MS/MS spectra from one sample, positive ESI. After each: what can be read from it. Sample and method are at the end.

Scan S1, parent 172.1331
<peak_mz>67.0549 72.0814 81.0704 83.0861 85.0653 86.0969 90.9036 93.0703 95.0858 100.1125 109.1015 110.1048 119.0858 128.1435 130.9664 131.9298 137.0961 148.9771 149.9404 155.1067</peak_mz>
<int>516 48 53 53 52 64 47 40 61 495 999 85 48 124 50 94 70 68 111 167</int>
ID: Composition C9H18NO2+; not identified further. (p = 1.00). Eluted at 6.3 min.
Peak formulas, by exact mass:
155.1067 = C9H15O2+ (loss of NH3)
137.0961 = C9H13O+ (loss of H2O + NH3)
119.0858 = C9H11+ (loss of 2 H2O + NH3)
109.1015 = C8H13+ (loss of CH5NO2)
95.0858 = C7H11+ (loss of C2H7NO2)
93.0703 = C7H9+ (loss of C2H9NO2)
85.0653 = C5H9O+ (loss of C4H9NO)
83.0861 = C6H11+ (loss of C3H7NO2)
81.0704 = C6H9+ (loss of C3H9NO2)
67.0549 = C5H7+ (loss of C4H11NO2)

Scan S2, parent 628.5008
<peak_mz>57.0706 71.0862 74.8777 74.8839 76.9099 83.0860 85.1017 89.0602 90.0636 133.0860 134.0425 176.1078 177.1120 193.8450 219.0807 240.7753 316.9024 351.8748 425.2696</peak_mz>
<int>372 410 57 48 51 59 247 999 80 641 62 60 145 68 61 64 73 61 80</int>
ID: C32H70NO10+; most likely C32H66O10 as [M+NH4]+. No structure assigned. Likely class: Organooxygen compounds. (p = 0.94). Eluted at 6.3 min.
Peak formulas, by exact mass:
177.1120 = C8H17O4+
176.1078 = C11H14NO+
133.0860 = C6H13O3+
89.0602 = C4H9O2+
85.1017 = C6H13+
83.0860 = C6H11+
71.0862 = C5H11+
57.0706 = C4H9+
Chance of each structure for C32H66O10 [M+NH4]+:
CCCCCCCCCCCCCCOCCOCCOCCOCCOCCOCCOCCOCCOCCO (0.50)
none of these (0.50)

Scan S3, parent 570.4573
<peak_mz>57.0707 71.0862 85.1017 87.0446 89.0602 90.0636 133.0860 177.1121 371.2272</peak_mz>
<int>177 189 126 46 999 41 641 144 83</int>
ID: C29H64NO9+; most likely C29H60O9 as [M+NH4]+. No structure assigned. Likely class: Organooxygen compounds. (p = 0.94). Eluted at 6.2 min.
Peak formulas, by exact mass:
177.1121 = C8H17O4+
133.0860 = C6H13O3+
89.0602 = C4H9O2+
87.0446 = C4H7O2+
85.1017 = C6H13+
71.0862 = C5H11+
57.0707 = C4H9+
Chance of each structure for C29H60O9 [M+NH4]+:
CCCCCCCCCCCC(C)OCCOCCOCCOCCOCCOCCOCCOCCO (0.26)
CCCCCCCCCCCCCOCCOCCOCCOCCOCCOCCOCCOCCO (0.14)
CCCCCCCCCCC(CC)OCCOCCOCCOCCOCCOCCOCCOCCO (in silico) (0.04)
CCCCCCC(CCCCCC)OCCOCCOCCOCCOCCOCCOCCOCCO (in silico) (0.03)
none of these (0.53)

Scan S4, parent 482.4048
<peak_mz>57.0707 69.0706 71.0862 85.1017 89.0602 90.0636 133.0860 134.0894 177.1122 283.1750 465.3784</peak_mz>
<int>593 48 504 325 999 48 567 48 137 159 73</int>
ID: C25H56NO7+; most likely C25H52O7 as [M+NH4]+. No structure assigned. Likely class: Organooxygen compounds. (p = 1.00). Eluted at 5.9 min.
Peak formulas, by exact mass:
465.3784 = C25H53O7+ (loss of NH3)
283.1750 = C12H27O7+ (loss of C13H29N)
85.1017 = C6H13+
71.0862 = C5H11+
69.0706 = C5H9+
57.0707 = C4H9+
Chance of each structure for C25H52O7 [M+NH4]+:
CCCCCCCCCCCCCOCCOCCOCCOCCOCCOCCO (0.30)
CC(C)CCCCCCCCCCOCCOCCOCCOCCOCCOCCO (0.11)
none of these (0.59)

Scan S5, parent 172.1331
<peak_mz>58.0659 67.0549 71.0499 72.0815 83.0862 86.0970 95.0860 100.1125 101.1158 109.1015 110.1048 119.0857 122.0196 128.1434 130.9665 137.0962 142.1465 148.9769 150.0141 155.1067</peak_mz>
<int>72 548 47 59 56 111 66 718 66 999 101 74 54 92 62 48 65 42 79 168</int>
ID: Composition C9H18NO2+; not identified further. (p = 1.00). Eluted at 4.7 min.
Peak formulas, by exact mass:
155.1067 = C9H15O2+ (loss of NH3)
137.0962 = C9H13O+ (loss of H2O + NH3)
119.0857 = C9H11+ (loss of 2 H2O + NH3)
109.1015 = C8H13+ (loss of CH5NO2)
95.0860 = C7H11+ (loss of C2H7NO2)
83.0862 = C6H11+ (loss of C3H7NO2)
71.0499 = C4H7O+ (loss of C5H11NO)
67.0549 = C5H7+ (loss of C4H11NO2)

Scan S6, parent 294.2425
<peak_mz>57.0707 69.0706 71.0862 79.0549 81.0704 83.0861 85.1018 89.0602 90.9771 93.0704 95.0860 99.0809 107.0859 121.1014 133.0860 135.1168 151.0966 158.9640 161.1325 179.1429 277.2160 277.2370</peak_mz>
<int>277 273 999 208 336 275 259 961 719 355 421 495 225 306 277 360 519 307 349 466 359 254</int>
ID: Composition C18H32NO2+; not identified further. (p = 1.00). Eluted at 5.0 min.
Peak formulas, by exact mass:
277.2160 = C18H29O2+ (loss of NH3)
179.1429 = C12H19O+ (loss of C6H13NO)
161.1325 = C12H17+ (loss of C6H15NO2)
135.1168 = C10H15+ (loss of C8H17NO2)
121.1014 = C9H13+ (loss of C9H19NO2)
107.0859 = C8H11+ (loss of C10H21NO2)
99.0809 = C6H11O+ (loss of C12H21NO)
95.0860 = C7H11+ (loss of C11H21NO2)
93.0704 = C7H9+
85.1018 = C6H13+
83.0861 = C6H11+
81.0704 = C6H9+
79.0549 = C6H7+
71.0862 = C5H11+
69.0706 = C5H9+
57.0707 = C4H9+

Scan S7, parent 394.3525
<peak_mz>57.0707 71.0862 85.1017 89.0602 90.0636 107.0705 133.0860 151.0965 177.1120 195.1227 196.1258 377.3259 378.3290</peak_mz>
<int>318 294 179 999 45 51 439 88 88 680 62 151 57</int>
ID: C21H48NO5+; most likely C21H44O5 as [M+NH4]+. No structure assigned. Likely class: Organooxygen compounds. (p = 0.99). Eluted at 6.2 min.
Peak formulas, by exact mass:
195.1227 = C8H19O5+ (loss of C13H29N)
151.0965 = C6H15O4+
107.0705 = C4H11O3+
85.1017 = C6H13+
71.0862 = C5H11+
57.0707 = C4H9+
Chance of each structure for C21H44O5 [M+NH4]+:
2-[2-[2-(2-tridecoxyethoxy)ethoxy]ethoxy]ethanol, CCCCCCCCCCCCCOCCOCCOCCOCCO (0.30)
2-[2-[2-[2-(11-methyldodecoxy)ethoxy]ethoxy]ethoxy]ethanol, CC(C)CCCCCCCCCCOCCOCCOCCOCCO (0.05)
none of these (0.65)

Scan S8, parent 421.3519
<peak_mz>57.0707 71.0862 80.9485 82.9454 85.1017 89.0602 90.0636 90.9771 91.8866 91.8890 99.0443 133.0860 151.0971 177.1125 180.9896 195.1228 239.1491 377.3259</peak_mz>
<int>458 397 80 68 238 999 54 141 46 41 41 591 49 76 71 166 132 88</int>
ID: C23H49O6+; most likely C23H48O6 as [M+H]+. No structure assigned. Likely class: Organooxygen compounds. (p = 0.98). Eluted at 6.2 min.
Peak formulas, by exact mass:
239.1491 = C10H23O6+ (loss of C13H26)
195.1228 = C8H19O5+
151.0971 = C6H15O4+
99.0443 = C5H7O2+
85.1017 = C6H13+
71.0862 = C5H11+
57.0707 = C4H9+
Chance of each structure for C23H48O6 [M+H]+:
2-[2-[2-[2-(2-tridecoxyethoxy)ethoxy]ethoxy]ethoxy]ethanol, CCCCCCCCCCCCCOCCOCCOCCOCCOCCO (0.48)
none of these (0.52)

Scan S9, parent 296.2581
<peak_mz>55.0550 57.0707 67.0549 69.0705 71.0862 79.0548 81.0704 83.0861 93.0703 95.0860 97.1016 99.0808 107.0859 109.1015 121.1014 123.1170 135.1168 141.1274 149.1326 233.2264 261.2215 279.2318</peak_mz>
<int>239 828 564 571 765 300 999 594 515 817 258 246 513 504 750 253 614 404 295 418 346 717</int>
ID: Composition C18H34NO2+; not identified further. (p = 1.00). Eluted at 5.6 min.
Peak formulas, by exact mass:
279.2318 = C18H31O2+ (loss of NH3)
261.2215 = C18H29O+ (loss of H2O + NH3)
233.2264 = C17H29+ (loss of CH5NO2)
149.1326 = C11H17+ (loss of C7H17NO2)
141.1274 = C9H17O+ (loss of C9H17NO)
135.1168 = C10H15+ (loss of C8H19NO2)
123.1170 = C9H15+ (loss of C9H19NO2)
121.1014 = C9H13+ (loss of C9H21NO2)
109.1015 = C8H13+ (loss of C10H21NO2)
107.0859 = C8H11+ (loss of C10H23NO2)
99.0808 = C6H11O+ (loss of C12H23NO)
97.1016 = C7H13+ (loss of C11H21NO2)
95.0860 = C7H11+
93.0703 = C7H9+
83.0861 = C6H11+
81.0704 = C6H9+
79.0548 = C6H7+
71.0862 = C5H11+
69.0705 = C5H9+
67.0549 = C5H7+
57.0707 = C4H9+
55.0550 = C4H7+

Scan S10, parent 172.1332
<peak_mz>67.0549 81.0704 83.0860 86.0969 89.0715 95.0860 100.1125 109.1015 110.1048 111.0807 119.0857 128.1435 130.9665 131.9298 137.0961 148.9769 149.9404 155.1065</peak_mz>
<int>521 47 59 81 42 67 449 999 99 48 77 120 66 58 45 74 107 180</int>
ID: Composition C9H18NO2+; not identified further. (p = 1.00). Eluted at 6.1 min.
Peak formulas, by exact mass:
155.1065 = C9H15O2+ (loss of NH3)
137.0961 = C9H13O+ (loss of H2O + NH3)
119.0857 = C9H11+ (loss of 2 H2O + NH3)
111.0807 = C7H11O+ (loss of C2H7NO)
109.1015 = C8H13+ (loss of CH5NO2)
95.0860 = C7H11+ (loss of C2H7NO2)
83.0860 = C6H11+ (loss of C3H7NO2)
81.0704 = C6H9+ (loss of C3H9NO2)
67.0549 = C5H7+ (loss of C4H11NO2)

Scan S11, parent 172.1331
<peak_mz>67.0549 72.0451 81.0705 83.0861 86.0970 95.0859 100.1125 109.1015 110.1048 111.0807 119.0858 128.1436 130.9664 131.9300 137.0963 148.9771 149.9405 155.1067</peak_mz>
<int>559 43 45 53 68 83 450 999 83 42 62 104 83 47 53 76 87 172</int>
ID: Composition C9H18NO2+; not identified further. (p = 1.00). Eluted at 5.9 min.
Peak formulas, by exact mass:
155.1067 = C9H15O2+ (loss of NH3)
137.0963 = C9H13O+ (loss of H2O + NH3)
119.0858 = C9H11+ (loss of 2 H2O + NH3)
111.0807 = C7H11O+ (loss of C2H7NO)
109.1015 = C8H13+ (loss of CH5NO2)
95.0859 = C7H11+ (loss of C2H7NO2)
83.0861 = C6H11+ (loss of C3H7NO2)
81.0705 = C6H9+ (loss of C3H9NO2)
67.0549 = C5H7+ (loss of C4H11NO2)

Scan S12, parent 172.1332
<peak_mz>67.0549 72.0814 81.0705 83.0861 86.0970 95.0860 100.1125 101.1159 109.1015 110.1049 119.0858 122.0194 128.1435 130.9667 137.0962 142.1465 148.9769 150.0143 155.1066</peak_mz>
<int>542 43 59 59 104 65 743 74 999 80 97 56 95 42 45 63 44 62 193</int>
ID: Composition C9H18NO2+; not identified further. (p = 1.00). Eluted at 4.8 min.
Peak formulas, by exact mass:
155.1066 = C9H15O2+ (loss of NH3)
137.0962 = C9H13O+ (loss of H2O + NH3)
119.0858 = C9H11+ (loss of 2 H2O + NH3)
109.1015 = C8H13+ (loss of CH5NO2)
95.0860 = C7H11+ (loss of C2H7NO2)
83.0861 = C6H11+ (loss of C3H7NO2)
81.0705 = C6H9+ (loss of C3H9NO2)
67.0549 = C5H7+ (loss of C4H11NO2)

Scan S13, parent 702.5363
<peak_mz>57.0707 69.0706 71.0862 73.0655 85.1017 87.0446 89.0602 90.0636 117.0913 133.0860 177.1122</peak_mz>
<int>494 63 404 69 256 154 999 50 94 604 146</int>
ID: C35H76NO12+; most likely C35H72O12 as [M+NH4]+. No structure assigned. (p = 0.96). Eluted at 5.8 min.
Peak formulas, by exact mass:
177.1122 = C8H17O4+
133.0860 = C6H13O3+
117.0913 = C6H13O2+
89.0602 = C4H9O2+
87.0446 = C4H7O2+
85.1017 = C6H13+
73.0655 = C4H9O+
71.0862 = C5H11+
69.0706 = C5H9+
57.0707 = C4H9+
Chance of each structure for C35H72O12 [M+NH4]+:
CCCCCCCCCCCCCOCCOCCOCCOCCOCCOCCOCCOCCOCCOCCOCCO (0.30)
CC(C)CCCCCCCCCCOCCOCCOCCOCCOCCOCCOCCOCCOCCOCCOCCO (0.08)
none of these (0.62)

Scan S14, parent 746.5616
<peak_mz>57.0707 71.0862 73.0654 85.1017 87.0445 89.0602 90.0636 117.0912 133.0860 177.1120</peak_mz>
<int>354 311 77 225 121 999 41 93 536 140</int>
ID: C37H80NO13+; most likely C37H76O13 as [M+NH4]+. No structure assigned. Likely class: Organooxygen compounds. (p = 0.98). Eluted at 6.0 min.
Peak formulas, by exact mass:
177.1120 = C8H17O4+
133.0860 = C6H13O3+
117.0912 = C6H13O2+
89.0602 = C4H9O2+
87.0445 = C4H7O2+
85.1017 = C6H13+
73.0654 = C4H9O+
71.0862 = C5H11+
57.0707 = C4H9+
Chance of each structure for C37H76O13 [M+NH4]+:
CCCCCCCCCCCCCOCCOCCOCCOCCOCCOCCOCCOCCOCCOCCOCCOCCO (0.30)
CC(C)CCCCCCCCCCOCCOCCOCCOCCOCCOCCOCCOCCOCCOCCOCCOCCO (0.06)
none of these (0.64)

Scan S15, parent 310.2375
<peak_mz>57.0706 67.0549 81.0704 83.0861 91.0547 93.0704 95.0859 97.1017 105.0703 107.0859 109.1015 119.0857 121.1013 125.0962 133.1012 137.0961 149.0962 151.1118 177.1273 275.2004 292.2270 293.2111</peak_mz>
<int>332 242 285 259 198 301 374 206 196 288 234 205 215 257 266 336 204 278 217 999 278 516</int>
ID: Composition C18H32NO3+; not identified further. (p = 1.00). Eluted at 4.5 min.
Peak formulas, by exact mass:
293.2111 = C18H29O3+ (loss of NH3)
292.2270 = C18H30NO2+ (loss of H2O)
275.2004 = C18H27O2+ (loss of H2O + NH3)
177.1273 = C12H17O+ (loss of C6H15NO2)
151.1118 = C10H15O+ (loss of C8H17NO2)
149.0962 = C10H13O+ (loss of C8H19NO2)
137.0961 = C9H13O+ (loss of C9H19NO2)
133.1012 = C10H13+ (loss of C8H19NO3)
125.0962 = C8H13O+ (loss of C10H19NO2)
121.1013 = C9H13+ (loss of C9H19NO3)
119.0857 = C9H11+ (loss of C9H21NO3)
109.1015 = C8H13+
107.0859 = C8H11+
105.0703 = C8H9+
97.1017 = C7H13+
95.0859 = C7H11+
93.0704 = C7H9+
91.0547 = C7H7+
83.0861 = C6H11+
81.0704 = C6H9+
67.0549 = C5H7+
57.0706 = C4H9+

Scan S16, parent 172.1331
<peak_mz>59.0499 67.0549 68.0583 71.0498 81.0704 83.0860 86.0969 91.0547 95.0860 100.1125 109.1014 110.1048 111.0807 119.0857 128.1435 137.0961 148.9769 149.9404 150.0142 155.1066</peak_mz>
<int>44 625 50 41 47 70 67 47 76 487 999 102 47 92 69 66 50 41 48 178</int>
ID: Composition C9H18NO2+; not identified further. (p = 1.00). Eluted at 5.4 min.
Peak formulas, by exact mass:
155.1066 = C9H15O2+ (loss of NH3)
137.0961 = C9H13O+ (loss of H2O + NH3)
119.0857 = C9H11+ (loss of 2 H2O + NH3)
111.0807 = C7H11O+ (loss of C2H7NO)
109.1014 = C8H13+ (loss of CH5NO2)
95.0860 = C7H11+ (loss of C2H7NO2)
91.0547 = C7H7+ (loss of C2H11NO2)
83.0860 = C6H11+ (loss of C3H7NO2)
81.0704 = C6H9+ (loss of C3H9NO2)
71.0498 = C4H7O+ (loss of C5H11NO)
67.0549 = C5H7+ (loss of C4H11NO2)
59.0499 = C3H7O+ (loss of C6H11NO)

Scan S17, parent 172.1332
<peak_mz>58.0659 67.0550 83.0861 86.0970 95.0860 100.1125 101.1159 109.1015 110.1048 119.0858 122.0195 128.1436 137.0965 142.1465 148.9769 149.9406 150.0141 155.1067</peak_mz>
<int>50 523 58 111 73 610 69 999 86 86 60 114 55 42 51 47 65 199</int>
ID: Composition C9H18NO2+; not identified further. (p = 1.00). Eluted at 5.1 min.
Peak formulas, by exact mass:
155.1067 = C9H15O2+ (loss of NH3)
137.0965 = C9H13O+ (loss of H2O + NH3)
119.0858 = C9H11+ (loss of 2 H2O + NH3)
109.1015 = C8H13+ (loss of CH5NO2)
95.0860 = C7H11+ (loss of C2H7NO2)
83.0861 = C6H11+ (loss of C3H7NO2)
67.0550 = C5H7+ (loss of C4H11NO2)

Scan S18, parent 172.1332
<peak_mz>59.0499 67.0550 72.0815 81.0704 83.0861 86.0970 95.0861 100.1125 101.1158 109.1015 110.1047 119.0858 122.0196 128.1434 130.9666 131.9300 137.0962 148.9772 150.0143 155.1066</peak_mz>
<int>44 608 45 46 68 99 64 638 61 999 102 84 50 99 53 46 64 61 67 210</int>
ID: Composition C9H18NO2+; not identified further. (p = 1.00). Eluted at 5.2 min.
Peak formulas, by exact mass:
155.1066 = C9H15O2+ (loss of NH3)
137.0962 = C9H13O+ (loss of H2O + NH3)
119.0858 = C9H11+ (loss of 2 H2O + NH3)
109.1015 = C8H13+ (loss of CH5NO2)
95.0861 = C7H11+ (loss of C2H7NO2)
83.0861 = C6H11+ (loss of C3H7NO2)
81.0704 = C6H9+ (loss of C3H9NO2)
67.0550 = C5H7+ (loss of C4H11NO2)
59.0499 = C3H7O+ (loss of C6H11NO)

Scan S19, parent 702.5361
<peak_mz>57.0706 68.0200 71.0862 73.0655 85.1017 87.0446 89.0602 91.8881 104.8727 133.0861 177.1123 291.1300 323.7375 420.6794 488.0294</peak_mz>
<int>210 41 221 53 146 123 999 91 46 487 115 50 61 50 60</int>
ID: C35H76NO12+; most likely C35H72O12 as [M+NH4]+. No structure assigned. Likely class: Organooxygen compounds. (p = 0.93). Eluted at 6.2 min.
Peak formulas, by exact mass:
177.1123 = C8H17O4+
133.0861 = C6H13O3+
89.0602 = C4H9O2+
87.0446 = C4H7O2+
85.1017 = C6H13+
73.0655 = C4H9O+
71.0862 = C5H11+
57.0706 = C4H9+
Chance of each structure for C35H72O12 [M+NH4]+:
CCCCCCCCCCCCCOCCOCCOCCOCCOCCOCCOCCOCCOCCOCCOCCO (0.30)
CC(C)CCCCCCCCCCOCCOCCOCCOCCOCCOCCOCCOCCOCCOCCOCCO (0.08)
none of these (0.62)

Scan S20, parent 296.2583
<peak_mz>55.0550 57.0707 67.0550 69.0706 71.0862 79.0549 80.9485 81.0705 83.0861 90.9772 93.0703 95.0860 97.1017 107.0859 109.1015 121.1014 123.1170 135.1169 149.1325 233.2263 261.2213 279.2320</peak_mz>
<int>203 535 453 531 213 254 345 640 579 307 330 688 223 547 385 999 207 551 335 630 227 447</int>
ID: Composition C18H34NO2+; not identified further. (p = 0.98). Eluted at 6.0 min.
Peak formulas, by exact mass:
279.2320 = C18H31O2+ (loss of NH3)
261.2213 = C18H29O+ (loss of H2O + NH3)
233.2263 = C17H29+ (loss of CH5NO2)
149.1325 = C11H17+ (loss of C7H17NO2)
135.1169 = C10H15+ (loss of C8H19NO2)
123.1170 = C9H15+ (loss of C9H19NO2)
121.1014 = C9H13+ (loss of C9H21NO2)
109.1015 = C8H13+ (loss of C10H21NO2)
107.0859 = C8H11+ (loss of C10H23NO2)
97.1017 = C7H13+ (loss of C11H21NO2)
95.0860 = C7H11+
93.0703 = C7H9+
83.0861 = C6H11+
81.0705 = C6H9+
79.0549 = C6H7+
71.0862 = C5H11+
69.0706 = C5H9+
67.0550 = C5H7+
57.0707 = C4H9+
55.0550 = C4H7+

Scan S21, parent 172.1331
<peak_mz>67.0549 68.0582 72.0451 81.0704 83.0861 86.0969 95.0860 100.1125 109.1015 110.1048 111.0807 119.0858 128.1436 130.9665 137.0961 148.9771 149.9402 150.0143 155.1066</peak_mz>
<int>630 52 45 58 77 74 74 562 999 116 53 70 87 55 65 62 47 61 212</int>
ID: Composition C9H18NO2+; not identified further. (p = 1.00). Eluted at 5.6 min.
Peak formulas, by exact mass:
155.1066 = C9H15O2+ (loss of NH3)
137.0961 = C9H13O+ (loss of H2O + NH3)
119.0858 = C9H11+ (loss of 2 H2O + NH3)
111.0807 = C7H11O+ (loss of C2H7NO)
109.1015 = C8H13+ (loss of CH5NO2)
95.0860 = C7H11+ (loss of C2H7NO2)
83.0861 = C6H11+ (loss of C3H7NO2)
81.0704 = C6H9+ (loss of C3H9NO2)
67.0549 = C5H7+ (loss of C4H11NO2)

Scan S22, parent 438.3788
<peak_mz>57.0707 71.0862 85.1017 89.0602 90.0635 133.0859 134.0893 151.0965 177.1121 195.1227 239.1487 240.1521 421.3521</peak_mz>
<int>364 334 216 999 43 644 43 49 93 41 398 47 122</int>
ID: C23H52NO6+; most likely C23H48O6 as [M+NH4]+. No structure assigned. Likely class: Organooxygen compounds. (p = 0.99). Eluted at 6.2 min.
Peak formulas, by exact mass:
239.1487 = C10H23O6+ (loss of C13H29N)
195.1227 = C8H19O5+
151.0965 = C6H15O4+
85.1017 = C6H13+
71.0862 = C5H11+
57.0707 = C4H9+
Chance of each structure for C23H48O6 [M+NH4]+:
2-[2-[2-[2-(2-tridecoxyethoxy)ethoxy]ethoxy]ethoxy]ethanol, CCCCCCCCCCCCCOCCOCCOCCOCCOCCO (0.30)
none of these (0.70)

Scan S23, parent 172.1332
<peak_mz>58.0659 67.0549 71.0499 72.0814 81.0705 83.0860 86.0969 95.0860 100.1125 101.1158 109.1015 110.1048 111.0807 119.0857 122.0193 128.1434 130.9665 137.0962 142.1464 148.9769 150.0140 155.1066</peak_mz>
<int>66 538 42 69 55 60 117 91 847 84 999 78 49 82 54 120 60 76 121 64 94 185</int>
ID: Composition C9H18NO2+; not identified further. (p = 1.00). Eluted at 4.5 min.
Peak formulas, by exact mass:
155.1066 = C9H15O2+ (loss of NH3)
137.0962 = C9H13O+ (loss of H2O + NH3)
119.0857 = C9H11+ (loss of 2 H2O + NH3)
111.0807 = C7H11O+ (loss of C2H7NO)
109.1015 = C8H13+ (loss of CH5NO2)
95.0860 = C7H11+ (loss of C2H7NO2)
83.0860 = C6H11+ (loss of C3H7NO2)
81.0705 = C6H9+ (loss of C3H9NO2)
71.0499 = C4H7O+ (loss of C5H11NO)
67.0549 = C5H7+ (loss of C4H11NO2)

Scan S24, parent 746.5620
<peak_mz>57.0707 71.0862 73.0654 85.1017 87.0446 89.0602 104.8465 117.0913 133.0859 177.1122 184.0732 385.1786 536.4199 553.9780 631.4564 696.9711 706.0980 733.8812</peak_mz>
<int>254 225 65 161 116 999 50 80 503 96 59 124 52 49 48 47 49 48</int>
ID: C37H80NO13+; most likely C37H76O13 as [M+NH4]+. No structure assigned. Likely class: Organooxygen compounds. (p = 0.95). Eluted at 6.2 min.
Peak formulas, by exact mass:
177.1122 = C8H17O4+
133.0859 = C6H13O3+
117.0913 = C6H13O2+
89.0602 = C4H9O2+
87.0446 = C4H7O2+
85.1017 = C6H13+
73.0654 = C4H9O+
71.0862 = C5H11+
57.0707 = C4H9+
Chance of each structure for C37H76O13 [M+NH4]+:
CCCCCCCCCCCCCOCCOCCOCCOCCOCCOCCOCCOCCOCCOCCOCCOCCO (0.30)
CC(C)CCCCCCCCCCOCCOCCOCCOCCOCCOCCOCCOCCOCCOCCOCCOCCO (0.06)
none of these (0.64)

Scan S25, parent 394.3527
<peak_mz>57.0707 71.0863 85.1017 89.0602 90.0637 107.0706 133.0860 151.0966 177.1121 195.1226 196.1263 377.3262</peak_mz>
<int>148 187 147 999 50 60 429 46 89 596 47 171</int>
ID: C21H48NO5+; most likely C21H44O5 as [M+NH4]+. No structure assigned. Likely class: Organooxygen compounds. (p = 0.98). Eluted at 6.4 min.
Peak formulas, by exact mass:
377.3262 = C21H45O5+ (loss of NH3)
195.1226 = C8H19O5+ (loss of C13H29N)
151.0966 = C6H15O4+
107.0706 = C4H11O3+
85.1017 = C6H13+
71.0863 = C5H11+
57.0707 = C4H9+
Chance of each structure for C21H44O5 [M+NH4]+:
2-[2-[2-(2-tridecoxyethoxy)ethoxy]ethoxy]ethanol, CCCCCCCCCCCCCOCCOCCOCCOCCO (0.30)
2-[2-[2-[2-(11-methyldodecoxy)ethoxy]ethoxy]ethoxy]ethanol, CC(C)CCCCCCCCCCOCCOCCOCCOCCO (0.05)
none of these (0.65)

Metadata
Organism: Homo sapiens
MS platform: Q Exactive
Study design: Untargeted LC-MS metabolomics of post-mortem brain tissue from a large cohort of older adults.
Material: brain tissue
Dataset: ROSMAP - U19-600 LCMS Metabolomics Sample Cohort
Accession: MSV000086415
